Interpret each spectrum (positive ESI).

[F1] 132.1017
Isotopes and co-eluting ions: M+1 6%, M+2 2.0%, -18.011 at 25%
72.0811 ... 100 [C4H10N+], 60.0449 ... 16 [C2H6NO+], 61.0526 ... 10, 129.8405 ... 7
Assignment: Ion formula C6H14NO2+; adduct and structure open. Class: Carboxylic acids and derivatives. Observed at 144 s. Energy setting: 53.

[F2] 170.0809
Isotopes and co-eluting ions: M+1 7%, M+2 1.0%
124.0762 ... 100 [C7H10NO+], 170.0821 ... 50 [precursor], 55.0548 ... 48 [C4H7+], 96.0812 ... 38 [C6H10N+], 82.0655 ... 21 [C5H8N+], 91.9522 ... 20, 81.0576 ... 16, 67.0545 ... 16 [C5H7+], 95.0494 ... 14 [C6H7O+], 79.0545 ... 13 [C6H7+]
Assignment: Ion formula C8H12NO3+; adduct and structure open. Observed at 160 s. Energy setting: 53.

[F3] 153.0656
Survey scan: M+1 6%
92.0498 ... 100 [C6H6N+], 108.0449 ... 35 [C6H6NO+], 153.0677 ... 28 [precursor], 53.0391 ... 21 [C4H5+], 50.9769 ... 17
Assignment: Ion formula C7H9N2O2+; adduct and structure open. Possibly formed in the source. Observed at 147 s. Energy setting: 53.

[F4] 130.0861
74.0967 ... 100 [C4H12N+], 57.0704 ... 94 [C4H9+], 71.0133 ... 58 [C3H3O2+]
Assignment: Ion formula C6H12NO2+; adduct and structure open. Observed at 141 s. Energy setting: 53.

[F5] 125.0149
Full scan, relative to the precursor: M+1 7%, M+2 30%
125.0156 ... 100 [precursor], 89.0388 ... 34 [C7H5+], 98.9998 ... 22 [C5H4Cl+], 90.0468 ... 15 [C7H6+•], 63.0233 ... 8 [C5H3+], 65.0389 ... 4 [C5H5+], 72.9842 ... 4 [C3H2Cl+], 66.0468 ... 2
Assignment: Ion formula C7H6Cl+; adduct and structure open. Observed at 133 s. Energy setting: 53.

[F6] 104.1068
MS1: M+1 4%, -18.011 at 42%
104.1073 ... 100 [precursor], 60.0812 ... 50 [C3H10N+], 58.0656 ... 41 [C3H8N+], 69.0949 ... 5, 63.0233 ... 5, 80.0753 ... 5
Assignment: Ion formula C5H14NO+; adduct and structure open. Observed at 138 s. Energy setting: 53.

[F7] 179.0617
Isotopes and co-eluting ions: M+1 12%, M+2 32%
125.0157 ... 100 [C7H6Cl+], 89.0389 ... 17 [C7H5+], 179.0627 ... 11 [precursor], 98.9999 ... 9 [C5H4Cl+], 129.0703 ... 7 [C10H9+], 90.0467 ... 5, 115.0546 ... 4 [C9H7+], 144.0938 ... 4, 128.0625 ... 3, 67.0546 ... 3
Assignment: Ion formula C11H12Cl+; adduct and structure open. Observed at 134 s. Energy setting: 53.

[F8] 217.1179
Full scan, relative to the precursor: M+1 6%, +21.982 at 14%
84.0811 ... 100 [C5H10N+], 112.0760 ... 96 [C6H10NO+], 56.0500 ... 43 [C3H6N+], 199.7968 ... 8, 64.0009 ... 8, 50.9320 ... 6
Assignment: Likely formula C9H16N2O4 ([M+H]+, ion C9H17N2O4+). Class: Carboxylic acids and derivatives. Observed at 144 s. Energy setting: 53.
Chance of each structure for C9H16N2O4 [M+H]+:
- 0.15 2-acetamido-6-formamidohexanoic acid, CC(=O)NC(CCCCNC=O)C(=O)O (in silico)
- 0.03 2,5-Bis(acetylamino)pentanoic acid, CC(=O)NCCCC(NC(C)=O)C(=O)O
- 0.03 6-acetamido-2-formamidohexanoic acid, CC(=O)NCCCCC(NC=O)C(=O)O
- 0.79 other

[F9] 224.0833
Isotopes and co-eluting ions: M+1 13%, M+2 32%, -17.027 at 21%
125.0157 ... 100 [C7H6Cl+], 207.0577 ... 15 [C12H12ClO+], 89.0388 ... 9, 179.0626 ... 9 [C11H12Cl+], 115.0545 ... 9 [C9H7+], 116.0624 ... 9, 128.0624 ... 8, 224.0842 ... 7 [precursor], 129.0702 ... 7 [C10H9+], 153.0702 ... 6
Assignment: C12H14ClNO, [M+H]+: Norketamine or an isomer (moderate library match). NC1(c2ccccc2Cl)CCCCC1=O. Observed at 147 s. Energy setting: 53.

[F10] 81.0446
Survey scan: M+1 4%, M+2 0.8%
54.0343 ... 100 [C3H4N+], 81.0449 ... 37 [precursor], 53.9979 ... 19, 58.9875 ... 5
Assignment: Ion formula C4H5N2+; adduct and structure open. Observed at 134 s. Energy setting: 53.
Chance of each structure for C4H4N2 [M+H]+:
- 0.07 Pyrimidine, c1cncnc1
- 0.07 Pyrazine, c1cnccn1
- 0.86 other

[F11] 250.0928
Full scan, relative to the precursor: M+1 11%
136.0622 ... 100 [C5H6N5+], 119.0352 ... 30 [C5H3N4+], 127.0126 ... 23, 209.0550 ... 15 [C7H7N5O3+•], 137.0464 ... 12 [C5H5N4O+], 250.0941 ... 12 [precursor], 115.0542 ... 8, 91.9522 ... 7, 94.0400 ... 7 [C4H4N3+], 92.0247 ... 6 [C4H2N3+]
Assignment: Likely formula C10H11N5O3 ([M+H]+, ion C10H12N5O3+). Class: Imidazopyrimidines. Observed at 144 s. Energy setting: 53.
Chance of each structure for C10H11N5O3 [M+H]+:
- 0.13 Nc1ncnc2c1ncn2C1C=C(O)C(CO)O1 (in silico)
- 0.11 Nc1ncnc2c1ncn2C1OC(CO)C=C1O
- 0.07 Nc1ncnc2c1ncn2C1OC(CO)C2OC21
- 0.69 other

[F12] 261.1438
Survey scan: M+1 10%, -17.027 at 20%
84.0811 ... 100 [C5H10N+], 156.1018 ... 20 [C8H14NO2+], 56.0499 ... 9 [C3H6N+], 196.0048 ... 4
Assignment: Ion formula C11H21N2O5+; adduct and structure open. Class: Carboxylic acids and derivatives. Observed at 147 s. Energy setting: 53.
Chance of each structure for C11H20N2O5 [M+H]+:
- 0.12 CC(=O)NC(CCCCNC(C)C(=O)O)C(=O)O
- 0.88 other

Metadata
Organism: Rattus norvegicus
Mass spectrometer: Thermo Q Exactive Orbitrap
Preparation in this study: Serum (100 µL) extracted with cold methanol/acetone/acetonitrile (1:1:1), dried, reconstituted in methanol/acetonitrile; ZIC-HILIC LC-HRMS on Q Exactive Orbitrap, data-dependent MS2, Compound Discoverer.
Material: serum
Treatment: fluoxetine
Time: 3 weeks treatment
Dose: 15 mg/kg/day
Health: control (group housed)
Dataset: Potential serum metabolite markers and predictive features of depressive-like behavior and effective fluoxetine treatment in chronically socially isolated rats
